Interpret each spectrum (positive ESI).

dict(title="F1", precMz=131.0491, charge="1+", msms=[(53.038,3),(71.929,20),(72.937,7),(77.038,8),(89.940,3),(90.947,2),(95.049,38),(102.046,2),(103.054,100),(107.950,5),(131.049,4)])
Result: The ion is C9H7O+. Estimated probability 1.00. Elutes at 506 s.
Peaks: 131.049 = C9H7O+ precursor; 103.054 = C8H7+ (loss of CO); 77.038 = C6H5+ (loss of C3H2O)

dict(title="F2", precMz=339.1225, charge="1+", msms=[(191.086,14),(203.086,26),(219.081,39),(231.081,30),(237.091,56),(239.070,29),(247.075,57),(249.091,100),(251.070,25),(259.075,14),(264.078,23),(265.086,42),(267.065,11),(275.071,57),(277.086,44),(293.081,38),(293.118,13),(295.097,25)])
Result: The ion is C20H19O5+. Estimated probability 1.00. Elutes at 507 s.
Peaks: 295.097 = C18H15O4+ (loss of C2H4O); 293.081 = C18H13O4+ (loss of C2H6O); 277.086 = C18H13O3+ (loss of C2H6O2); 275.071 = C18H11O3+ (loss of C2H8O2); 267.065 = C16H11O4+ (loss of C4H8O); 265.086 = C17H13O3+ (loss of C3H6O2); 264.078 = C17H12O3+•; 259.075 = C18H11O2+ (loss of C2H8O3); 251.070 = C16H11O3+ (loss of C4H8O2); 249.091 = C17H13O2+ (loss of C3H6O3); 247.075 = C17H11O2+ (loss of C3H8O3); 239.070 = C15H11O3+; 237.091 = C16H13O2+; 231.081 = C17H11O+; 219.081 = C16H11O+; 203.086 = C16H11+; 191.086 = C15H11+

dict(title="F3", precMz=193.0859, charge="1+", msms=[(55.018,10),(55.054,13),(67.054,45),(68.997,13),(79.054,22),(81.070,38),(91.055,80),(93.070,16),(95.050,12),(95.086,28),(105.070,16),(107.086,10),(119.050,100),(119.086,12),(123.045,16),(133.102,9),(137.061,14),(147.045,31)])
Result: The ion is C11H13O3+. Estimated probability 1.00. Elutes at 508 s.
Peaks: 123.045 = C7H7O2+ (loss of C4H6O); 119.086 = C9H11+ (loss of C2H2O3); 119.050 = C8H7O+ (loss of C3H6O2); 107.086 = C8H11+ (loss of C3H2O3); 105.070 = C8H9+ (loss of C3H4O3); 95.086 = C7H11+ (loss of C4H2O3); 95.050 = C6H7O+ (loss of C5H6O2); 93.070 = C7H9+; 91.055 = C7H7+; 81.070 = C6H9+; 79.054 = C6H7+; 68.997 = C3HO2+; 67.054 = C5H7+; 55.054 = C4H7+; 55.018 = C3H3O+

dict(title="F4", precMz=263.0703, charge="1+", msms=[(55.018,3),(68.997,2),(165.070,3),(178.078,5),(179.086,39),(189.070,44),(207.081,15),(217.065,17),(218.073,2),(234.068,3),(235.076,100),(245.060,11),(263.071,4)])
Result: The ion is C17H11O3+. Estimated probability 1.00. Elutes at 508 s.
Peaks: 263.071 = C17H11O3+ precursor; 245.060 = C17H9O2+ (loss of H2O); 235.076 = C16H11O2+ (loss of CO); 217.065 = C16H9O+ (loss of CH2O2); 207.081 = C15H11O+ (loss of C2O2); 189.070 = C15H9+ (loss of C2H2O3); 179.086 = C14H11+ (loss of C3O3)

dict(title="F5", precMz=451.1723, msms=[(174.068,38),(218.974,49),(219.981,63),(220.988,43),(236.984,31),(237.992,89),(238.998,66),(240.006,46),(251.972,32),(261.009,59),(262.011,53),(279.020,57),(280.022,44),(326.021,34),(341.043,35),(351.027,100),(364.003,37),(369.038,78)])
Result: No annotation. Elutes at 509 s.

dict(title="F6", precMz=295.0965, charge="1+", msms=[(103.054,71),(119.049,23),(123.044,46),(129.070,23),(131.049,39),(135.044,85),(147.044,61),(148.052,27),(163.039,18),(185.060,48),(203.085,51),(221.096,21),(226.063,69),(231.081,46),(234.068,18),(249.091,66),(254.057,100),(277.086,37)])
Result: The ion is C18H15O4+. Estimated probability 0.99. Elutes at 510 s.
Peaks: 277.086 = C18H13O3+ (loss of H2O); 254.057 = C15H10O4+•; 249.091 = C17H13O2+ (loss of CH2O2); 234.068 = C16H10O2+•; 231.081 = C17H11O+ (loss of CH2O2 + H2O); 226.063 = C14H10O3+•; 221.096 = C16H13O+ (loss of C2H2O3); 203.085 = C16H11+ (loss of C2H4O4); 185.060 = C12H9O2+; 163.039 = C9H7O3+; 148.052 = C9H8O2+•; 147.044 = C9H7O2+; 135.044 = C8H7O2+; 131.049 = C9H7O+; 129.070 = C10H9+; 123.044 = C7H7O2+; 119.049 = C8H7O+; 103.054 = C8H7+

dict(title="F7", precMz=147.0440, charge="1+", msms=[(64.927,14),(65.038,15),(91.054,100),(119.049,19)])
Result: The ion is C9H7O2+. Estimated probability 1.00. Elutes at 510 s.
Peaks: 119.049 = C8H7O+ (loss of CO); 91.054 = C7H7+ (loss of C2O2); 65.038 = C5H5+ (loss of C4H2O2)

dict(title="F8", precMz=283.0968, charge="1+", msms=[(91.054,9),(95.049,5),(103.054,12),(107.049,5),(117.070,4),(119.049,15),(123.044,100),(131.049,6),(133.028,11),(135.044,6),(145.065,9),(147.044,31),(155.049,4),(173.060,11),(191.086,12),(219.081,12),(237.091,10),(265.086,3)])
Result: The ion is C17H15O4+. Estimated probability 1.00. Elutes at 510 s.
Peaks: 237.091 = C16H13O2+ (loss of CH2O2); 219.081 = C16H11O+ (loss of CH2O2 + H2O); 191.086 = C15H11+ (loss of C2H4O4); 173.060 = C11H9O2+; 147.044 = C9H7O2+; 145.065 = C10H9O+; 135.044 = C8H7O2+; 133.028 = C8H5O2+; 131.049 = C9H7O+; 123.044 = C7H7O2+; 119.049 = C8H7O+; 107.049 = C7H7O+; 103.054 = C8H7+; 95.049 = C6H7O+; 91.054 = C7H7+

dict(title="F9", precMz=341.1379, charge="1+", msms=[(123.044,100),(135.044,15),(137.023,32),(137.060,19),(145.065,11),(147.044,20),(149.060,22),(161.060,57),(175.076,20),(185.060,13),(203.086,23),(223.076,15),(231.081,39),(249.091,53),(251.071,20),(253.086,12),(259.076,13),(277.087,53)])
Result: The ion is C20H21O5+. Estimated probability 0.93. Elutes at 511 s.
Peaks: 259.076 = C18H11O2+ (loss of C2H10O3); 253.086 = C16H13O3+ (loss of C4H8O2); 251.071 = C16H11O3+ (loss of C4H10O2); 249.091 = C17H13O2+ (loss of C3H8O3); 231.081 = C17H11O+; 223.076 = C15H11O2+; 203.086 = C16H11+; 185.060 = C12H9O2+; 175.076 = C11H11O2+; 161.060 = C10H9O2+; 149.060 = C9H9O2+; 147.044 = C9H7O2+; 145.065 = C10H9O+; 137.060 = C8H9O2+; 137.023 = C7H5O3+; 135.044 = C8H7O2+; 123.044 = C7H7O2+

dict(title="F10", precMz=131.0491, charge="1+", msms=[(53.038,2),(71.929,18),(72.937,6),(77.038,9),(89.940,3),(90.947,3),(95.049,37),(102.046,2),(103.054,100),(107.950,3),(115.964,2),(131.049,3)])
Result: The ion is C9H7O+. Estimated probability 1.00. Possibly an in-source product of F6. Elutes at 511 s.
Peaks: 131.049 = C9H7O+ precursor; 103.054 = C8H7+ (loss of CO); 77.038 = C6H5+ (loss of C3H2O)

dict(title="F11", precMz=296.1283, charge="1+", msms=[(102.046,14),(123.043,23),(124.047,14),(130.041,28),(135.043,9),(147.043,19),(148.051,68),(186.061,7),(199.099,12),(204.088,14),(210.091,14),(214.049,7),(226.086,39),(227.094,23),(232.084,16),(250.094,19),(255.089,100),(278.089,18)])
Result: The ion is C18H18NO3+. Estimated probability 0.95. Elutes at 512 s.
Peaks: 255.089 = C15H13NO3+•; 227.094 = C14H13NO2+•; 226.086 = C14H12NO2+ (loss of C4H6O); 214.049 = C12H8NO3+ (loss of C6H10); 210.091 = C14H12NO+ (loss of C4H6O2); 199.099 = C13H13NO+•; 148.051 = C9H8O2+•; 147.043 = C9H7O2+; 135.043 = C8H7O2+; 130.041 = C9H6O+•; 123.043 = C7H7O2+; 102.046 = C8H6+•

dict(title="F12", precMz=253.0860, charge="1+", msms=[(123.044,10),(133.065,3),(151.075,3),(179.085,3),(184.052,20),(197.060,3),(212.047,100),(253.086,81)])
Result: The ion is C16H13O3+. Possibly formed in the source. Estimated probability 1.00. Elutes at 512 s.
Peaks: 253.086 = C16H13O3+ precursor; 212.047 = C13H8O3+•; 184.052 = C12H8O2+•; 123.044 = C7H7O2+

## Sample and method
Source: Piper
Instrument: Orbitrap ID-X
Preparation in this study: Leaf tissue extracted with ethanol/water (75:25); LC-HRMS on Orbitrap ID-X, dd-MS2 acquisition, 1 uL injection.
Run details: extract: ethanol/water 75:25; material: leaf; method: LC-HRMS Orbitrap ID-X, dd-MS2, 1 uL injection
Project: Piper Plants LC-HRMS Screening
Repository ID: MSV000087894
